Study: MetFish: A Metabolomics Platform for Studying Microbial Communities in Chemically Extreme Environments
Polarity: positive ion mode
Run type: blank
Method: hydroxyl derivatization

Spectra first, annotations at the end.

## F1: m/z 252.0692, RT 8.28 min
msms = [(59.050, 24, "C3H7O+"), (171.105, 3), (237.046, 68, "C11H11NO3S+•"), (238.049, 5), (252.070, 100, "C12H14NO3S+ precursor")]
## F2: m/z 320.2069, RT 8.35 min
msms = [(59.050, 7, "C3H7O+"), (85.065, 5, "C5H9O+"), (95.086, 6, "C7H11+"), (97.066, 21, "C6H9O+"), (99.045, 8, "C5H7O2+"), (99.081, 15, "C6H11O+"), (101.060, 20, "C5H9O2+"), (107.086, 7, "C8H11+"), (109.065, 8, "C7H9O+"), (109.102, 5, "C8H13+"), (111.081, 11, "C7H11O+"), (113.060, 100, "C6H9O2+"), (115.076, 16, "C6H11O2+"), (123.081, 19, "C8H11O+"), (125.097, 5, "C8H13O+"), (127.076, 13, "C7H11O2+"), (131.071, 5, "C6H11O3+"), (137.096, 5), (139.076, 14, "C8H11O2+"), (169.086, 4, "C9H13O3+")]
## F3: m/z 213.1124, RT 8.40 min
msms = [(71.050, 6, "C4H7O+"), (93.071, 21, "C7H9+"), (95.050, 8, "C6H7O+"), (95.086, 6, "C7H11+"), (97.065, 11, "C6H9O+"), (99.045, 6, "C5H7O2+"), (107.086, 51, "C8H11+"), (109.065, 100, "C7H9O+"), (109.102, 5, "C8H13+"), (111.081, 12, "C7H11O+"), (113.060, 6, "C6H9O2+"), (121.102, 6, "C9H13+ (loss of C2H4O4)"), (125.097, 8, "C8H13O+ (loss of C3H4O3)"), (135.081, 19, "C9H11O+ (loss of C2H6O3)"), (137.060, 13, "C8H9O2+ (loss of C3H8O2)"), (137.096, 8, "C9H13O+ (loss of C2H4O3)"), (149.097, 16, "C10H13O+ (loss of CH2O2 + H2O)"), (153.091, 34, "C9H13O2+ (loss of C2H4O2)"), (167.107, 7, "C10H15O2+ (loss of CH2O2)"), (177.092, 25, "C11H13O2+ (loss of 2 H2O)"), (195.102, 10, "C11H15O3+ (loss of H2O)"), (213.112, 5, "C11H17O4+ precursor")]
## F4: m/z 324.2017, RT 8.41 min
msms = [(55.055, 15, "C4H7+"), (57.034, 19, "C3H5O+"), (59.050, 29, "C3H7O+"), (67.055, 15, "C5H7+"), (69.071, 18, "C5H9+"), (71.050, 21, "C4H7O+"), (79.055, 9, "C6H7+"), (95.086, 48, "C7H11+"), (97.066, 93, "C6H9O+"), (99.045, 34, "C5H7O2+"), (101.060, 57, "C5H9O2+"), (109.065, 10, "C7H9O+"), (111.081, 25, "C7H11O+"), (113.060, 100, "C6H9O2+"), (115.076, 9, "C6H11O2+"), (123.081, 29, "C8H11O+"), (131.071, 42, "C6H11O3+"), (137.097, 19, "C9H13O+"), (139.075, 9, "C8H11O2+"), (146.060, 9), (179.107, 10), (264.053, 13)]
## F5: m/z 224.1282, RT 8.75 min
msms = [(164.071, 13, "C9H10NO2+ (loss of C3H8O)"), (178.087, 15, "C10H12NO2+ (loss of C2H6O)"), (196.034, 6), (206.118, 100, "C12H16NO2+ (loss of H2O)"), (207.121, 7), (224.128, 10, "C12H18NO3+ precursor")]
## F6: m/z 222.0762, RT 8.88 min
msms = [(108.081, 5, "C7H10N+"), (134.061, 100, "C8H8NO+ (loss of C3H4O3)"), (152.071, 59, "C8H10NO2+ (loss of C3H2O2)"), (192.102, 5), (194.038, 27)]
## F7: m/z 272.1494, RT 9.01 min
msms = [(97.066, 4, "C6H9O+"), (101.061, 5, "C5H9O2+"), (109.065, 16, "C7H9O+"), (111.045, 100, "C6H7O2+"), (113.060, 5, "C6H9O2+"), (121.102, 10, "C9H13+"), (123.081, 8, "C8H11O+"), (123.117, 7, "C9H15+"), (127.076, 6, "C7H11O2+"), (139.112, 12, "C9H15O+"), (145.086, 5, "C7H13O3+"), (149.096, 4, "C10H13O+"), (167.107, 88, "C10H15O2+"), (168.110, 5), (173.097, 5, "C12H13O+ (loss of CH9NO4)"), (191.107, 9, "C12H15O2+ (loss of CH7NO3)"), (209.118, 21, "C12H17O3+ (loss of CH5NO2)"), (219.102, 12, "C13H15O3+ (loss of 2 H2O + NH3)"), (237.113, 11, "C13H17O4+ (loss of H2O + NH3)"), (255.124, 17, "C13H19O5+ (loss of NH3)")]
## F8: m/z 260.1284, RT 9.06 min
msms = [(97.066, 7, "C6H9O+"), (115.076, 10, "C6H11O2+"), (167.071, 9, "C9H11O3+ (loss of C6H7N)"), (185.081, 7), (204.066, 41, "C11H10NO3+ (loss of C4H8)"), (232.097, 100, "C13H14NO3+ (loss of C2H4)"), (233.101, 7), (260.129, 85, "C15H18NO3+ precursor")]

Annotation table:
F1 (252.0692): C12H14NO3S+; most likely C12H13NO3S as [M+H]+. No structure assigned. Likely class: Naphthalenes.
Candidates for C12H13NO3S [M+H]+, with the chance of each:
  Dansyl acid, CN(C)c1cccc2c(S(=O)(=O)O)cccc12 0.30
  5-(dimethylamino)-2-naphthalenesulfonic acid, CN(C)c1cccc2cc(S(=O)(=O)O)ccc12 0.03
  something else 0.67
F2 (320.2069): C15H30NO6+; most likely C15H26O6 as [M+NH4]+. No structure assigned.
Candidates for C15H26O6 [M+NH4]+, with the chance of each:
  CC1(C)OCC(C2OC(C)(C)OC2C2COC(C)(C)O2)O1 0.21
  something else 0.79
F3 (213.1124): C11H17O4+; most likely C11H16O4 as [M+H]+. No structure assigned.
F4 (324.2017): C14H30NO7+; most likely C14H26O7 as [M+NH4]+. No structure assigned.
F5 (224.1282): The ion is C12H18NO3+.
F6 (222.0762): C11H12NO4+; most likely C11H11NO4 as [M+H]+. No structure assigned. Likely class: Benzene and substituted derivatives.
F7 (272.1494): C13H22NO5+; most likely C13H18O5 as [M+NH4]+. No structure assigned.
F8 (260.1284): C15H18NO3+; most likely C15H17NO3 as [M+H]+. No structure assigned. Likely class: Quinolines and derivatives.
